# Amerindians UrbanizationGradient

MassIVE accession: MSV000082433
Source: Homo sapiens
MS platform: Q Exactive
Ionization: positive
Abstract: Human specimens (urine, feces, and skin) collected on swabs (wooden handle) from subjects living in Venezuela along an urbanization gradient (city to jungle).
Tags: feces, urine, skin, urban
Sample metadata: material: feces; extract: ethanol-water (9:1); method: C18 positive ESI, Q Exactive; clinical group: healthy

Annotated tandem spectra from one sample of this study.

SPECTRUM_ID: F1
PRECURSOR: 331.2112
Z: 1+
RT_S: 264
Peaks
55.055 (8) C4H7+; 67.055 (5) C5H7+; 69.034 (4); 79.054 (3); 81.070 (4) C6H9+; 83.086 (14) C6H11+; 93.070 (3); 97.101 (50) C7H13+; 107.086 (12) C8H11+; 125.096 (75) C8H13O+
126.099 (3); 135.080 (6) C9H11O+ loss of C8H20O5; 143.107 (12) C8H15O2+ loss of C9H16O4; 153.091 (7) C9H13O2+ loss of C8H18O4; 171.102 (18) C9H15O3+ loss of C8H16O3; 189.112 (100) C9H17O4+ loss of C8H14O2; 190.115 (4); 313.200 (3)
Assignment: C17H31O6+; most likely C17H30O6 as [M+H]+. No structure assigned. Confidence 0.98.
Structure candidates for C17H30O6 [M+H]+, most likely first: O=C(O)CCCCCCCOC(=O)CCCCCCCC(=O)O (in silico) 0.10 | none of these 0.90

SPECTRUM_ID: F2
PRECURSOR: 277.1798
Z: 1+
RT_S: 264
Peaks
67.055 (11) C5H7+; 69.070 (13) C5H9+; 79.054 (10) C6H7+ loss of C11H18O3; 81.070 (21) C6H9+ loss of C11H16O3; 93.070 (19) C7H9+ loss of C10H16O3; 95.086 (16) C7H11+ loss of C10H14O3; 107.086 (16) C8H11+ loss of C9H14O3; 109.101 (9) C8H13+ loss of C9H12O3; 111.044 (14) C6H7O2+ loss of C11H18O; 121.101 (19)
133.101 (9); 135.117 (16); 137.060 (100) C8H9O2+ loss of C9H16O; 147.117 (11) C11H15+ loss of C6H10O3; 215.120 (9); 224.125 (20); 259.208 (12); 277.180 (9) C17H25O3+ precursor
Assignment: The ion is C17H25O3+. May be an in-source fragment. Confidence 1.00.

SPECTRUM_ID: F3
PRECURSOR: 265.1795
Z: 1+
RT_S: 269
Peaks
67.055 (33) C5H7+ loss of C11H18O3; 69.070 (26) C5H9+ loss of C11H16O3; 81.070 (48) C6H9+ loss of C10H16O3; 93.070 (37) C7H9+ loss of C9H16O3; 95.086 (41) C7H11+ loss of C9H14O3; 107.086 (40) C8H11+ loss of C8H14O3; 109.101 (24) C8H13+ loss of C8H12O3; 119.086 (27) C9H11+ loss of C7H14O3; 121.101 (23); 131.086 (23) C10H11+ loss of C6H14O3
135.080 (100) C9H11O+ loss of C7H14O2; 145.101 (27) C11H13+ loss of C5H12O3; 149.096 (32) C10H13O+ loss of C6H12O2; 187.112 (28) C13H15O+ loss of C3H10O2; 224.125 (43); 247.133 (26); 247.169 (44) C16H23O2+ loss of H2O; 265.180 (28) C16H25O3+ precursor
Assignment: The ion is C16H25O3+. Confidence 1.00.

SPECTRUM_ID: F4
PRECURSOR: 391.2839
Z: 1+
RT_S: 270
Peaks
95.086 (17) C7H11+; 107.086 (21) C8H11+; 121.101 (20); 135.117 (17); 145.101 (21) C11H13+; 147.117 (38) C11H15+; 149.133 (18) C11H17+; 161.133 (36) C12H17+; 199.148 (20) C15H19+ loss of C9H20O4; 201.164 (24) C15H21+ loss of C9H18O4
213.164 (19) C16H21+ loss of C8H18O4; 215.180 (42) C16H23+ loss of C8H16O4; 309.257 (60) C23H33+ loss of CH6O4; 319.242 (17) C24H31+ loss of H8O4; 327.268 (80) C23H35O+ loss of CH2O2 + H2O; 337.252 (42) C24H33O+ loss of 3 H2O; 355.263 (100) C24H35O2+ loss of 2 H2O; 373.274 (53) C24H37O3+ loss of H2O
Assignment: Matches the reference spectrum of 12-Ketolithocholic acid. Formula C24H38O4, ion [M+H]+, structure CC(CCC(=O)O)C1CCC2C3CCC4CC(O)CCC4(C)C3CC(=O)C12C. No standard was run, so an isomer is possible. Compound class: Steroids and steroid derivatives.

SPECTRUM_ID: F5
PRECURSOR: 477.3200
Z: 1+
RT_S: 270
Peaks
67.055 (43) C5H7+; 69.070 (45) C5H9+; 79.054 (37) C6H7+; 81.070 (100) C6H9+; 85.065 (40) C5H9O+; 93.070 (50) C7H9+; 95.086 (68) C7H11+; 99.081 (46) C6H11O+; 105.070 (44) C8H9+; 107.086 (46) C8H11+
109.101 (52) C8H13+; 119.086 (54) C9H11+; 131.085 (39) C10H11+; 133.101 (43); 145.101 (37) C11H13+; 147.117 (32) C11H15+; 159.117 (39) C12H15+; 161.133 (37) C12H17+
Assignment: The ion is C28H45O6+. Confidence 1.00.

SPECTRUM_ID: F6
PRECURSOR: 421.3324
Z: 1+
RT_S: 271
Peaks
81.070 (31) C6H9+; 93.070 (20) C7H9+; 95.086 (59) C7H11+; 107.086 (27) C8H11+; 109.101 (25) C8H13+; 113.096 (20) C7H13O+; 121.101 (25); 133.101 (23); 145.101 (24) C11H13+; 147.117 (25) C11H15+
159.117 (21) C12H15+; 213.164 (19) C16H21+; 215.180 (40) C16H23+; 241.195 (24); 349.289 (37) C26H37+ loss of H8O4; 367.300 (96) C26H39O+ loss of 3 H2O; 385.311 (100) C26H41O2+ loss of 2 H2O; 403.323 (21) C26H43O3+ loss of H2O
Assignment: The ion is C26H45O4+. Class: Steroids and steroid derivatives. Confidence 1.00.

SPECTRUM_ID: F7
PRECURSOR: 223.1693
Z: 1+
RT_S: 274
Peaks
67.055 (52) C5H7+ loss of C9H16O2; 79.054 (34) C6H7+ loss of C8H16O2; 81.070 (87) C6H9+ loss of C8H14O2; 93.070 (87) C7H9+ loss of C7H14O2; 95.086 (100) C7H11+ loss of C7H12O2; 107.086 (79) C8H11+ loss of C6H12O2; 109.101 (61) C8H13+ loss of C6H10O2; 119.086 (22) C9H11+ loss of C5H12O2; 121.101 (69); 131.086 (27)
135.080 (34) C9H11O+ loss of C5H12O; 145.101 (24) C11H13+ loss of C3H10O2; 147.117 (29) C11H15+ loss of C3H8O2; 149.096 (36) C10H13O+ loss of C4H10O; 163.148 (78) C12H19+ loss of C2H4O2; 187.148 (47) C14H19+ loss of 2 H2O; 205.159 (50) C14H21O+ loss of H2O; 223.169 (54) C14H23O2+ precursor
Assignment: The ion is C14H23O2+. Confidence 1.00.

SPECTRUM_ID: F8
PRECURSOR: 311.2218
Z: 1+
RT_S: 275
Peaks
55.055 (32) C4H7+; 67.055 (45) C5H7+; 69.070 (31) C5H9+; 81.070 (72) C6H9+; 83.086 (45) C6H11+; 93.070 (49) C7H9+; 95.086 (71) C7H11+; 107.086 (53) C8H11+; 109.101 (57) C8H13+; 111.080 (34) C7H11O+
119.086 (37) C9H11+ loss of C9H20O4; 121.101 (52); 125.096 (29) C8H13O+ loss of C10H18O3; 133.101 (35); 209.117 (62) C12H17O3+ loss of C6H14O; 237.112 (42); 275.200 (90) C18H27O2+ loss of 2 H2O; 293.211 (100) C18H29O3+ loss of H2O
Assignment: The ion is C18H31O4+. Confidence 1.00.

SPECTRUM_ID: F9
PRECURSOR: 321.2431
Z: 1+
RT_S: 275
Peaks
81.070 (52) C6H9+; 93.070 (19) C7H9+; 95.086 (62) C7H11+; 99.044 (18) C5H7O2+; 107.086 (28) C8H11+; 109.101 (34) C8H13+; 119.086 (21) C9H11+; 121.101 (52); 133.101 (21); 135.117 (39)
139.075 (22) C8H11O2+ loss of C12H22O; 147.117 (18) C11H15+ loss of C9H18O3; 161.133 (19) C12H17+ loss of C8H16O3; 189.164 (23) C14H21+ loss of C6H12O3; 191.180 (100) C14H23+ loss of C6H10O3; 229.195 (21) C17H25+ loss of C3H8O3; 285.221 (21) C20H29O+ loss of 2 H2O; 303.231 (66) C20H31O2+ loss of H2O
Assignment: C20H33O3+; most likely C20H32O3 as [M+H]+. No structure assigned. Confidence 0.83.

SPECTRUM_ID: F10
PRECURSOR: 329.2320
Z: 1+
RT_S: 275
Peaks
55.055 (19) C4H7+; 57.070 (26) C4H9+; 67.055 (31) C5H7+; 69.070 (24) C5H9+; 81.070 (53) C6H9+; 93.070 (55) C7H9+; 95.086 (70) C7H11+; 107.086 (28) C8H11+; 109.101 (51) C8H13+; 119.086 (25) C9H11+
121.101 (33); 133.101 (22); 135.117 (23); 137.096 (22) C9H13O+ loss of C9H20O4; 151.112 (31) C10H15O+ loss of C8H18O4; 265.216 (32) C17H29O2+ loss of CH2O2 + H2O; 275.200 (46) C18H27O2+ loss of 3 H2O; 293.211 (100) C18H29O3+ loss of 2 H2O
Assignment: The ion is C18H33O5+. Confidence 1.00.

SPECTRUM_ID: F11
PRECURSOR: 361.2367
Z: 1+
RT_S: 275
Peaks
67.055 (10) C5H7+; 81.070 (21) C6H9+; 83.086 (10) C6H11+; 93.070 (13) C7H9+; 95.086 (25) C7H11+; 105.070 (12) C8H9+; 107.086 (14) C8H11+; 109.101 (12) C8H13+; 119.086 (13) C9H11+; 121.101 (11)
131.086 (10) C10H11+; 133.101 (11); 139.037 (20); 147.117 (12) C11H15+; 255.174 (11) C18H23O+ loss of C4H10O3; 325.216 (12) C22H29O2+ loss of 2 H2O; 343.226 (14) C22H31O3+ loss of H2O; 361.236 (100) C22H33O4+ precursor
Assignment: The ion is C22H33O4+. Confidence 0.99.

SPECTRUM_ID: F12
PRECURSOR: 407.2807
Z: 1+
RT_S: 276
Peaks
67.055 (36) C5H7+; 69.070 (65) C5H9+; 79.054 (33) C6H7+; 81.070 (100) C6H9+; 93.070 (55) C7H9+; 95.086 (61) C7H11+; 99.081 (63) C6H11O+; 105.070 (36) C8H9+; 107.086 (86) C8H11+; 109.101 (45) C8H13+
119.085 (38) C9H11+; 121.101 (52); 131.086 (35) C10H11+; 133.101 (45); 145.101 (32) C11H13+; 149.096 (58) C10H13O+; 159.117 (35) C12H15+; 371.259 (38) C24H35O3+ loss of 2 H2O
Assignment: The ion is C24H39O5+. Confidence 1.00.

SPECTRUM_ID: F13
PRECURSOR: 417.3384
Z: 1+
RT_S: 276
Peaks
81.070 (66) C6H9+; 85.065 (37) C5H9O+; 95.086 (64) C7H11+; 107.086 (41) C8H11+; 109.101 (81) C8H13+; 121.101 (38); 130.065 (58); 133.101 (29); 135.117 (33); 145.101 (36) C11H13+
147.117 (31) C11H15+; 159.117 (36) C12H15+; 161.133 (28) C12H17+; 211.148 (44) C16H19+; 251.179 (36); 289.154 (36); 381.316 (100) C27H41O+ loss of 2 H2O; 399.328 (39) C27H43O2+ loss of H2O
Assignment: The ion is C27H45O3+. Class: Steroids and steroid derivatives. Confidence 1.00.
Structure candidates for C27H44O3 [M+H]+, most likely first: Secalciferol, C=C1CCC(O)CC1=CC=C1CCCC2(C)C1CCC2C(C)CCC(O)C(C)(C)O 0.20 | C=C1CCC(O)CC1=CC=C1CCCC2(C)C1CCC2C(C)CCCC(C)(O)CO 0.08 | Calcitriol, C=C1C(=CC=C2CCCC3(C)C2CCC3C(C)CCCC(C)(C)O)CC(O)CC1O 0.05 | none of these 0.67

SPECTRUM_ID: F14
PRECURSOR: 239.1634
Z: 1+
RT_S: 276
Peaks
67.055 (53) C5H7+ loss of C9H16O3; 69.070 (43) C5H9+ loss of C9H14O3; 81.070 (68) C6H9+ loss of C8H14O3; 93.070 (37) C7H9+ loss of C7H14O3; 95.086 (100) C7H11+ loss of C7H12O3; 105.070 (29) C8H9+ loss of C6H14O3; 107.086 (34) C8H11+ loss of C6H12O3; 109.101 (54) C8H13+ loss of C6H10O3; 119.086 (56) C9H11+ loss of C5H12O3; 123.081 (42) C8H11O+ loss of C6H12O2
133.101 (29); 137.096 (36) C9H13O+ loss of C5H10O2; 161.133 (45) C12H17+ loss of C2H6O3; 175.148 (31) C13H19+ loss of CH2O2 + H2O; 185.133 (35) C14H17+ loss of 3 H2O; 203.143 (38) C14H19O+ loss of 2 H2O; 221.154 (56) C14H21O2+ loss of H2O; 225.133 (67)
Assignment: The ion is C14H23O3+. Confidence 0.99.

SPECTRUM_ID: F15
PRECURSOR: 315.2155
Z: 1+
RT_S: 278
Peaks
67.055 (43) C5H7+; 69.070 (32) C5H9+; 81.070 (75) C6H9+; 83.086 (18) C6H11+; 93.070 (31) C7H9+; 95.086 (100) C7H11+; 97.101 (19) C7H13+; 107.086 (27) C8H11+; 109.101 (58) C8H13+; 113.096 (28) C7H13O+
121.101 (50); 123.117 (35) C9H15+ loss of C8H16O5; 135.117 (33); 149.132 (19) C11H17+ loss of C6H14O5; 251.200 (27) C16H27O2+ loss of CH2O2 + H2O; 261.221 (32); 279.231 (80); 315.216 (30) C17H31O5+ precursor
Assignment: The ion is C17H31O5+. Confidence 1.00.

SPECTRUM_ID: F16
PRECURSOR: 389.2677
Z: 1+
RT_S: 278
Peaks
81.070 (33) C6H9+; 93.070 (18) C7H9+; 95.086 (28) C7H11+; 105.070 (14) C8H9+; 107.086 (19) C8H11+; 109.101 (20) C8H13+; 119.086 (15) C9H11+; 121.101 (17); 133.101 (15); 145.101 (18) C11H13+
147.117 (17) C11H15+; 157.102 (23) C12H13+; 159.117 (27) C12H15+; 307.241 (42) C23H31+ loss of CH6O4; 335.237 (34) C24H31O+ loss of 3 H2O; 353.248 (77) C24H33O2+ loss of 2 H2O; 371.258 (50) C24H35O3+ loss of H2O; 389.270 (100) C24H37O4+ precursor
Assignment: The ion is C24H37O4+. Class: Steroids and steroid derivatives. Confidence 0.99.

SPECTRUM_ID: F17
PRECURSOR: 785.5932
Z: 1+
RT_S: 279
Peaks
81.070 (6) C6H9+; 95.086 (6) C7H11+; 109.101 (5) C8H13+; 121.101 (6); 135.117 (9); 147.117 (9) C11H15+; 149.133 (6) C11H17+; 161.133 (6) C12H17+; 175.148 (7) C13H19+; 195.138 (6) C12H19O2+
201.164 (6) C15H21+; 215.180 (8) C16H23+; 243.211 (7) C18H27+; 261.185 (7) C17H25O2+; 321.257 (5) C24H33+; 339.268 (11) C24H35O+; 357.279 (100) C24H37O2+; 358.282 (11)
Assignment: The ion is C48H81O8+. Class: Steroids and steroid derivatives. Confidence 1.00.
Structure candidates for C24H40O4 [2M+H]+, most likely first: Deoxycholic acid, CC(CCC(=O)O)C1CCC2C3CCC4CC(O)CCC4(C)C3CC(O)C12C 0.30 | ChenoDeoxyCholic acid, CC(CCC(=O)O)C1CCC2C3C(O)CC4CC(O)CCC4(C)C3CCC12C 0.14 | Hyodeoxycholic acid, CC(CCC(=O)O)C1CCC2C3CC(O)C4CC(O)CCC4(C)C3CCC12C 0.07 | 1beta,3alpha-Dihydroxy-5beta-cholan-24-oic Acid, CC(CCC(=O)O)C1CCC2C3CCC4CC(O)CC(O)C4(C)C3CCC12C 0.04 | CC(CCC(=O)O)C1CCC2C3CCC4CC(O)CCC4(C)C3C(O)CC12C 0.04 | none of these 0.41

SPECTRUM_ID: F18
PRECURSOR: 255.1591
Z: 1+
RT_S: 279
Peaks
67.055 (7) C5H7+ loss of C9H16O4; 79.054 (10) C6H7+ loss of C8H16O4; 81.070 (15) C6H9+ loss of C8H14O4; 83.086 (10) C6H11+ loss of C8H12O4; 93.070 (16) C7H9+ loss of C7H14O4; 95.086 (23) C7H11+ loss of C7H12O4; 107.049 (7) C7H7O+ loss of C7H16O3; 107.086 (14) C8H11+ loss of C6H12O4; 119.086 (8) C9H11+ loss of C5H12O4; 121.065 (9) C8H9O+ loss of C6H14O3
121.101 (12); 135.081 (8) C9H11O+ loss of C5H12O3; 135.117 (41); 145.101 (21) C11H13+ loss of C3H10O4; 163.112 (64) C11H15O+ loss of C3H8O3; 181.123 (14) C11H17O2+ loss of C3H6O2; 219.138 (8) C14H19O2+ loss of 2 H2O; 227.128 (100) C12H19O4+ loss of C2H4
Assignment: The ion is C14H23O4+. Confidence 1.00.

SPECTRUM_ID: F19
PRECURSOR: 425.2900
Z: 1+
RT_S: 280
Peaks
67.055 (23) C5H7+; 69.070 (25) C5H9+; 79.054 (23) C6H7+; 81.070 (100) C6H9+; 85.065 (29) C5H9O+; 93.070 (32) C7H9+; 95.086 (49) C7H11+; 99.080 (82) C6H11O+; 105.070 (23) C8H9+; 107.086 (31) C8H11+
109.101 (31) C8H13+; 119.086 (31) C9H11+; 121.101 (29); 133.101 (35); 135.117 (29); 145.101 (23) C11H13+; 159.117 (22) C12H15+; 371.258 (23) C24H35O3+ loss of 3 H2O
Assignment: C24H41O6+; most likely C24H40O6 as [M+H]+. No structure assigned. Confidence 0.77.
Structure candidates for C24H40O6 [M+H]+, most likely first: muqubilone, CC(=O)CCCC(C)(C)C(=O)CCC(C)=CCCC1(C)CCC(C(C)C(=O)O)OO1 0.23 | CCC1C(CCCCCCC2(C)CC(C)(CC(=O)O)OO2)C2C(O)C(O)C=C(C)C12 0.04 | none of these 0.73

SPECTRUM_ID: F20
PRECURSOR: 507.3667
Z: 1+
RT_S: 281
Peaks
55.018 (40) C3H3O+; 67.055 (38) C5H7+; 69.070 (100) C5H9+; 81.070 (96) C6H9+; 93.070 (55) C7H9+; 95.086 (73) C7H11+; 99.080 (57) C6H11O+; 105.070 (35) C8H9+; 107.086 (34) C8H11+; 109.101 (34) C8H13+
119.086 (47) C9H11+; 121.101 (43); 133.101 (40); 139.112 (68) C9H15O+; 145.101 (35) C11H13+; 161.133 (50) C12H17+; 185.133 (38) C14H17+; 221.154 (40) C14H21O2+
Assignment: The ion is C30H51O6+. Confidence 1.00.

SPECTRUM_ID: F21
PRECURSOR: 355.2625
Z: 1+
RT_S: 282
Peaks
81.070 (6) C6H9+; 95.086 (7) C7H11+; 107.086 (8) C8H11+; 109.101 (7) C8H13+; 121.101 (6); 145.101 (63) C11H13+; 147.117 (10) C11H15+; 149.133 (25) C11H17+; 159.117 (7) C12H15+ loss of C12H20O2; 199.148 (12) C15H19+ loss of C9H16O2
201.164 (6) C15H21+ loss of C9H14O2; 213.164 (9) C16H21+ loss of C8H14O2; 215.180 (7) C16H23+ loss of C8H12O2; 245.154 (7) C16H21O2+ loss of C8H14; 309.257 (100) C23H33+ loss of CH2O2; 310.260 (8); 337.252 (14) C24H33O+ loss of H2O; 355.263 (72) C24H35O2+ precursor
Assignment: The ion is C24H35O2+. Class: Steroids and steroid derivatives. Confidence 1.00.

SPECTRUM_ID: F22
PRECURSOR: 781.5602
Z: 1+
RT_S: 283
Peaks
145.101 (30) C11H13+; 147.117 (5) C11H15+; 149.133 (12) C11H17+; 199.148 (6) C15H19+; 201.164 (6) C15H21+; 213.164 (6) C16H21+; 215.180 (8) C16H23+; 227.179 (4) C17H23+; 245.154 (6) C16H21O2+; 309.257 (100) C23H33+
310.260 (7); 319.242 (7) C24H31+; 337.252 (25) C24H33O+; 355.263 (72) C24H35O2+; 356.267 (5); 373.274 (77) C24H37O3+; 374.277 (5); 391.284 (23) C24H39O4+
Assignment: The ion is C48H77O8+. Class: Steroids and steroid derivatives. Confidence 1.00.

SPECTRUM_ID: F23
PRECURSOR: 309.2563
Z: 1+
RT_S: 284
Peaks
81.070 (5) C6H9+; 93.070 (4) C7H9+; 95.086 (5) C7H11+; 105.070 (3) C8H9+; 107.086 (6) C8H11+; 109.101 (4) C8H13+; 121.101 (3); 145.101 (50) C11H13+ loss of C12H20; 147.117 (7) C11H15+ loss of C12H18; 149.133 (18) C11H17+ loss of C12H16
159.117 (5) C12H15+ loss of C11H18; 161.133 (6) C12H17+ loss of C11H16; 199.148 (9) C15H19+ loss of C8H14; 201.164 (11) C15H21+ loss of C8H12; 213.164 (8) C16H21+ loss of C7H12; 215.180 (9) C16H23+ loss of C7H10; 227.180 (7) C17H23+ loss of C6H10; 309.257 (100) C23H33+ precursor
Assignment: The ion is C23H33+. May be an in-source fragment. Confidence 0.94.

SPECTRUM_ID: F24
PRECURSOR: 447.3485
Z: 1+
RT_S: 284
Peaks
67.055 (56) C5H7+; 69.070 (58) C5H9+; 79.054 (46) C6H7+; 81.070 (100) C6H9+; 93.070 (69) C7H9+; 95.086 (87) C7H11+; 97.065 (47) C6H9O+; 105.070 (53) C8H9+; 107.086 (67) C8H11+; 109.101 (46) C8H13+
119.086 (64) C9H11+; 121.101 (56); 131.086 (51) C10H11+; 133.101 (95); 135.117 (51); 145.101 (55) C11H13+; 157.101 (47) C12H13+; 429.254 (49)
Assignment: The ion is best explained as C28H47O4+.

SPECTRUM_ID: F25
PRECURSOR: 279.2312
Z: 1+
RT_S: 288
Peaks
67.055 (65) C5H7+; 69.070 (16) C5H9+; 71.086 (19) C5H11+; 81.070 (92) C6H9+ loss of C12H22O2; 85.101 (15) C6H13+ loss of C12H18O2; 93.070 (21) C7H9+ loss of C11H22O2; 95.086 (100) C7H11+ loss of C11H20O2; 99.081 (20) C6H11O+ loss of C12H20O; 107.086 (18) C8H11+ loss of C10H20O2; 109.101 (47) C8H13+ loss of C10H18O2
113.096 (16) C7H13O+ loss of C11H18O; 121.101 (20); 123.117 (23) C9H15+ loss of C9H16O2; 135.117 (14); 137.133 (17) C10H17+ loss of C8H14O2; 147.117 (16) C11H15+ loss of C7H16O2; 261.221 (14) C18H29O+ loss of H2O; 279.232 (71) C18H31O2+ precursor
Assignment: The ion is C18H31O2+. Class: Fatty Acyls. Confidence 1.00.

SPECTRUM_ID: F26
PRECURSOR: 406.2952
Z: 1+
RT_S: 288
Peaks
95.086 (3); 133.101 (3); 145.101 (9) C11H13+; 147.117 (23) C11H15+; 159.117 (3); 161.133 (4) C12H17+; 165.127 (4) C11H17O+; 199.148 (4); 211.148 (3); 213.164 (4) C16H21+ loss of C8H19NO4
307.241 (8) C23H31+ loss of CH9NO4; 325.252 (66) C23H33O+ loss of CH7NO3; 326.255 (5); 335.237 (8) C24H31O+ loss of H9NO3; 353.248 (19) C24H33O2+ loss of 2 H2O + NH3; 371.258 (100) C24H35O3+ loss of H2O + NH3; 372.262 (8); 389.269 (17) C24H37O4+ loss of NH3
Assignment: The ion is C24H40NO4+. Class: Steroids and steroid derivatives. Confidence 1.00.

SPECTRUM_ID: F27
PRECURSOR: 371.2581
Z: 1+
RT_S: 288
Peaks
105.070 (8) C8H9+; 119.086 (9) C9H11+; 145.101 (36) C11H13+; 147.117 (93) C11H15+; 159.117 (9) C12H15+; 161.133 (11) C12H17+; 165.127 (12) C11H17O+; 197.132 (9) C15H17+ loss of C9H18O3; 199.148 (15) C15H19+ loss of C9H16O3; 211.148 (11) C16H19+ loss of C8H16O3
213.164 (10) C16H21+ loss of C8H14O3; 268.263 (12); 307.241 (18) C23H31+ loss of CH2O2 + H2O; 325.252 (100) C23H33O+ loss of CH2O2; 326.256 (12); 335.237 (12) C24H31O+ loss of 2 H2O; 353.248 (22) C24H33O2+ loss of H2O; 371.258 (35) C24H35O3+ precursor
Assignment: The ion is C24H35O3+. Class: Steroids and steroid derivatives. Confidence 1.00.

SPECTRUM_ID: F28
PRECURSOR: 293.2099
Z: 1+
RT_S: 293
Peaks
67.055 (28) C5H7+; 71.086 (24) C5H11+; 81.070 (24) C6H9+; 91.054 (18) C7H7+; 93.070 (29) C7H9+; 95.049 (22) C6H7O+ loss of C12H22O2; 95.086 (72) C7H11+ loss of C11H18O3; 99.080 (21) C6H11O+ loss of C12H18O2; 107.086 (15) C8H11+ loss of C10H18O3; 109.101 (32) C8H13+ loss of C10H16O3
119.086 (26) C9H11+ loss of C9H18O3; 133.101 (14); 137.096 (23) C9H13O+ loss of C9H16O2; 151.112 (100) C10H15O+ loss of C8H14O2; 168.102 (22); 177.127 (19) C12H17O+ loss of C6H12O2; 275.200 (38) C18H27O2+ loss of H2O; 293.211 (53) C18H29O3+ precursor
Assignment: The ion is C18H29O3+. Class: Fatty Acyls. Confidence 1.00.

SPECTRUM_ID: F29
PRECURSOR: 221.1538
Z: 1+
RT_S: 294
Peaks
79.054 (21) C6H7+ loss of C8H14O2; 81.070 (22) C6H9+ loss of C8H12O2; 91.054 (23) C7H7+ loss of C7H14O2; 93.070 (28) C7H9+ loss of C7H12O2; 95.086 (21) C7H11+ loss of C7H10O2; 105.070 (43) C8H9+ loss of C6H12O2; 107.086 (23) C8H11+ loss of C6H10O2; 119.086 (52) C9H11+ loss of C5H10O2; 121.101 (16); 133.101 (21)
143.086 (14) C11H11+ loss of C3H10O2; 147.080 (16) C10H11O+ loss of C4H10O; 159.117 (17) C12H15+ loss of C2H6O2; 161.133 (100) C12H17+ loss of C2H4O2; 175.148 (19) C13H19+ loss of CH2O2; 185.133 (33) C14H17+ loss of 2 H2O; 203.143 (43) C14H19O+ loss of H2O; 221.154 (66) C14H21O2+ precursor
Assignment: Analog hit: Walleminone | C=C1CC(O)C(O)C(C)C(=O)CC2C1CC2(C)C | [M+H-H2O]+ | delta -14.0157 | -CH2. (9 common, 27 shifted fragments) Ion formula C14H21O2+.
